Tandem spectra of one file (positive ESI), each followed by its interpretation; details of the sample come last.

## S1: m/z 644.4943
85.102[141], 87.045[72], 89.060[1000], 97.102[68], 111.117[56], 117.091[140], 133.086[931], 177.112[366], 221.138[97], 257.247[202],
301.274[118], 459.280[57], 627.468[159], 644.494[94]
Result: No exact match. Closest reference: Polidocanol, CCCCCCCCCCCCOCCOCCOCCOCCOCCOCCOCCOCCOCCO ([M+NH4]+ 600.4681), shifted by +44.0262 (+C2H4O). Ion C32H70NO11+, neutral C32H66O11. Retention 911 s.

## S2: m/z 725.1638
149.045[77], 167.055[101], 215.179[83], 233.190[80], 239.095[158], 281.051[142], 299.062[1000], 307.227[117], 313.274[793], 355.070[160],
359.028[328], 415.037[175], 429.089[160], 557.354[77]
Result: Not annotated. Retention 1074 s.

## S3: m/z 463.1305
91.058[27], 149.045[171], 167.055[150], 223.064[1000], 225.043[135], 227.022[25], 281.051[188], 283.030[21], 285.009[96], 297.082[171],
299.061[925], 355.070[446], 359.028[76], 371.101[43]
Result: C23H25F3N2O5S, [M+H-2H2O]+, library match (level 2). SMILES CC1CN(c2ccc(OC(F)(F)F)cc2)CC(C)N1S(=O)(=O)c1cccc2c1CC(C(=O)O)C2. Retention 939 s.

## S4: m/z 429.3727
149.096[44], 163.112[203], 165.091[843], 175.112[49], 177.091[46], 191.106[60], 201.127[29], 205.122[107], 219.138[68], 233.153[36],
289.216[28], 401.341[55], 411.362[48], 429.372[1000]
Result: The ion is C29H49O2+. Likely class: Prenol lipids. (p = 0.98). Retention 1087 s.

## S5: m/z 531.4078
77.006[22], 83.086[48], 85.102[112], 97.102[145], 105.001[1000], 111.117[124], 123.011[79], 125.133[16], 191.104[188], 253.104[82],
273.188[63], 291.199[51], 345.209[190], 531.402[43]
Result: C30H58O5S, [M+H]+: CCCCCCCCCCCCOC(=O)CCSCCC(=O)OCCCCCCC(O)CCCCC or an isomer (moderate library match). Chain, branch and double-bond positions are not determined. Belongs to Organic acids and derivatives / Carboxylic acids and derivatives. Retention 1091 s.

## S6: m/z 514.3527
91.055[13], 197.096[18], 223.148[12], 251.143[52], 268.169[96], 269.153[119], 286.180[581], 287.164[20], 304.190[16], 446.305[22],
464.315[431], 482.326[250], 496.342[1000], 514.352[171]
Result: The ion is C31H48NO5+. (p = 0.96). Retention 863 s.

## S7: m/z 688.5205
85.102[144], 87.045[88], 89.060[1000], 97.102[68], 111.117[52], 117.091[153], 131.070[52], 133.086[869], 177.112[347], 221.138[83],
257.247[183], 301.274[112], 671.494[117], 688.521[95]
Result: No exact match. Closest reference: Polidocanol, CCCCCCCCCCCCOCCOCCOCCOCCOCCOCCOCCOCCOCCO ([M+NH4]+ 600.4681), shifted by +88.0524 (+C4H8O2). Ion C34H74NO12+, neutral C34H70O12. Retention 910 s.

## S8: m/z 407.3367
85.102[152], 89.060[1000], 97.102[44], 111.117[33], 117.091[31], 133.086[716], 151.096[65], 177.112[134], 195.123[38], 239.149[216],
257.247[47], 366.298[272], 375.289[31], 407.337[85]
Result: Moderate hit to Laureth-5, CCCCCCCCCCCCOCCOCCOCCOCCOCCO; C22H46O6 as [M+H]+. The formula is firmer than the structure. Chain isomers are possible. Class: Organic oxygen compounds > Organooxygen compounds. Retention 922 s.

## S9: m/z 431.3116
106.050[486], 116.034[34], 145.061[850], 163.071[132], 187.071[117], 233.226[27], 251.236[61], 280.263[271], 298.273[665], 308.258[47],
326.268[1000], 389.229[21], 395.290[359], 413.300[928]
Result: Ion C22H43N2O6+, likely [M+H]+ of C22H42N2O6; structure open. Likely class: Carboxylic acids and derivatives. (p = 0.98). Retention 870 s.
Structure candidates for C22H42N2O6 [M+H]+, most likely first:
  N-3-hydroxy-13-methyl-hexadecanoyl glycyl-serine, CC(C)CCCCCCCCCCCC(O)CC(=O)NCC(=O)NC(CO)C(=O)O, p=0.30
  CCCCCCCCCCCCCCC(O)CC(=O)NCC(=O)NC(CO)C(=O)O (in silico), p=0.03
  CCCC(C)CCCCCCCCCC(O)CC(=O)NCC(=O)NC(CO)C(=O)O, p=0.03
  something else, p=0.64

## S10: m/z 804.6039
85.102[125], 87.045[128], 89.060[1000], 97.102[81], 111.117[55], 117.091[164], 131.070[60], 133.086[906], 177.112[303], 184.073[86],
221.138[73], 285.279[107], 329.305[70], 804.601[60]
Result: Ion C40H86NO14+, likely [M+NH4]+ of C40H82O14; structure open. Likely class: Organooxygen compounds. (p = 0.93). Retention 958 s.
Structure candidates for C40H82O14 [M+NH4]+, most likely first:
  CCCCCCCCCCCCCCOCCOCCOCCOCCOCCOCCOCCOCCOCCOCCOCCOCCOCCO, p=0.49
  something else, p=0.51

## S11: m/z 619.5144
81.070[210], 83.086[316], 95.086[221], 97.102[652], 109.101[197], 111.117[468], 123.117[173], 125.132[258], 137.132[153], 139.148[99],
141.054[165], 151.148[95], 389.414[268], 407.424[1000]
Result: Ion C35H71O8+, likely [M+H]+ of C35H70O8; structure open. (p = 0.93). Retention 1018 s.

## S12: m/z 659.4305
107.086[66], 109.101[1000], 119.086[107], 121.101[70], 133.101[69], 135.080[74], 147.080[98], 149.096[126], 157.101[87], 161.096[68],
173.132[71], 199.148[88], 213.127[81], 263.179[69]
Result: [M+H]+, C42H58O6, CC(=O)OC1CC(C)(C)C(=C=CC(C)=CC=CC(C)=CC=CC=C(C)C=CC=C(C)C(=O)CC23OC2(C)CC(O)CC3(C)C)C(C)(O)C1, Fucoxanthin [level 2]. Belongs to Prenol lipids. Retention 972 s.

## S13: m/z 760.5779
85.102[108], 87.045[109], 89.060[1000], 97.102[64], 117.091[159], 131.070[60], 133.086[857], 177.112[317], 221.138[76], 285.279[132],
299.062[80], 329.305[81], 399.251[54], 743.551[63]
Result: Ion C38H82NO13+, likely [M+NH4]+ of C38H78O13; structure open. Likely class: Organooxygen compounds. (p = 0.96). Retention 961 s.
Structure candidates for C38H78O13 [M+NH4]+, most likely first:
  CCCCCCCCCCCCCCOCCOCCOCCOCCOCCOCCOCCOCCOCCOCCOCCOCCO, p=0.30
  something else, p=0.70

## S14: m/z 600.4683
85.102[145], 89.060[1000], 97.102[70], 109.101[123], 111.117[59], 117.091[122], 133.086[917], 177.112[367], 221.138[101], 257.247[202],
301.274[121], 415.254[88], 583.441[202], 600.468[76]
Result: [M+NH4]+ of Polidocanol (C30H62O10); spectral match. CCCCCCCCCCCCOCCOCCOCCOCCOCCOCCOCCOCCOCCO Branching and double-bond position are not determined by this spectrum. (Organooxygen compounds). Retention 913 s.

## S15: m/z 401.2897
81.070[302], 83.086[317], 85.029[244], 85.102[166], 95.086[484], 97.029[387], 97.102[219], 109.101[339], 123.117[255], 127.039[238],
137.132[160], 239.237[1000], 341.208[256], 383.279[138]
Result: The ion is C22H41O6+. (p = 1.00). Retention 878 s.

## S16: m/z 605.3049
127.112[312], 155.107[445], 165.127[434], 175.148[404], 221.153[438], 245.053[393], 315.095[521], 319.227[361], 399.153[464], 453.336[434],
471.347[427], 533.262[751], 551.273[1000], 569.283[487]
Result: Ion C30H54BrO7+, likely [M+H]+ of C30H53BrO7; structure open. Likely class: Prenol lipids. (p = 0.94). Retention 931 s.
Structure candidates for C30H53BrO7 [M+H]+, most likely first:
  CC1(O)CCC(Br)C(C)(C)OC1CCC(C)(O)C1CCC2OC3(C)CCC(O)C(C)(C)OC3CCC2(C)O1, p=0.11
  Thyrsiferol, CC(C)(O)C1CCC(C)(C(O)CCC(C)(O)C2CCC3OC(C4(C)CCC(Br)C(C)(C)O4)CCC3(C)O2)O1, p=0.07
  something else, p=0.82

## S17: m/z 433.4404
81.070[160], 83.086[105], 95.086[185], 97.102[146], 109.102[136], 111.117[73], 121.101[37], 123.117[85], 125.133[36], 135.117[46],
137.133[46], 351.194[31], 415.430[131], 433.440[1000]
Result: The ion is C30H57O+. (p = 0.98). Retention 996 s.

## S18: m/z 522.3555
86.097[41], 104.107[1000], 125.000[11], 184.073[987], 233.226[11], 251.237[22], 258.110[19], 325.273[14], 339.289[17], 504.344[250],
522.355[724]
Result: lysophosphatidylcholine; LPC 18:1; C26H52NO7P; [M+H]+. Retention 870 s.

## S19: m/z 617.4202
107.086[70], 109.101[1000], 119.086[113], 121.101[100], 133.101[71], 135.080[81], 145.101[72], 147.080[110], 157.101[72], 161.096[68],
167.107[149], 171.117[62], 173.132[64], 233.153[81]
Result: Ion C40H57O5+, likely [M+H]+ of C40H56O5; structure open. Likely class: Prenol lipids. (p = 0.95). Retention 933 s.
Structure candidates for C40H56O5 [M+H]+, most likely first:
  Fucoxanthinol, CC(C=C=C1C(C)(C)CC(O)CC1(C)O)=CC=CC(C)=CC=CC=C(C)C=CC=C(C)C(=O)CC12OC1(C)CC(O)CC2(C)C, p=0.44
  Allenicmytiloxanthin, CC(C=C=C1C(C)(C)CC(O)CC1(C)O)=CC=CC(C)=CC=CC=C(C)C=CC=C(C)C(O)=CC(=O)C1(C)CC(O)CC1(C)C, p=0.05
  CC(C=CC=C(C)C=CC12OC1(C)CC(O)CC2(C)C)=CC=CC=C(C)C=CC=C(C=C=C1C(C)(C)CC(O)CC1(C)O)CO, p=0.05
  something else, p=0.46

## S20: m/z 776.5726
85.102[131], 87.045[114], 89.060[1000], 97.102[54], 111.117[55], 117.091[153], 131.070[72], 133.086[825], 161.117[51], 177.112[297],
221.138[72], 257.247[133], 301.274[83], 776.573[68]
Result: Ion C38H82NO14+, likely [M+NH4]+ of C38H78O14; structure open. Likely class: Organooxygen compounds. (p = 0.91). Retention 907 s.
Structure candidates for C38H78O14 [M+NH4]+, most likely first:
  CCCCCCCCCCCCOCCOCCOCCOCCOCCOCCOCCOCCOCCOCCOCCOCCOCCO, p=0.30
  something else, p=0.70

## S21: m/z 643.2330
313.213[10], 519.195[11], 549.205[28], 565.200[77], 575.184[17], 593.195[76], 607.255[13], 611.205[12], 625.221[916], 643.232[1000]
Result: Ion C40H35O8+; neutral C40H34O8, RDBE 24; structure open. Retention 1020 s.

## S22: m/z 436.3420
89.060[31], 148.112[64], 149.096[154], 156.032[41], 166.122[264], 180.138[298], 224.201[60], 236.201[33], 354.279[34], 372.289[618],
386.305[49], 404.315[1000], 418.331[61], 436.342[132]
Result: Ion C26H46NO4+, likely [M+H]+ of C26H45NO4; structure open. (p = 0.81). Retention 937 s.

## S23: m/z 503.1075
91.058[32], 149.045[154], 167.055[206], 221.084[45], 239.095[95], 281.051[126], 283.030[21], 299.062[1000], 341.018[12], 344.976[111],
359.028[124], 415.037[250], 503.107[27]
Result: Not annotated. Retention 1066 s.

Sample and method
Source: Cyanobacteria
MS platform: Q Exactive
Preparation in this study: Crude extract, SPE fractions and purified compound analysed by UHR-MS/MS on a Q Exactive at 140k resolution.
Method: Q Exactive, 140k resolution
Extract: crude extract
Dataset: MS/MS screening of Rivulariapeptolide Extracts
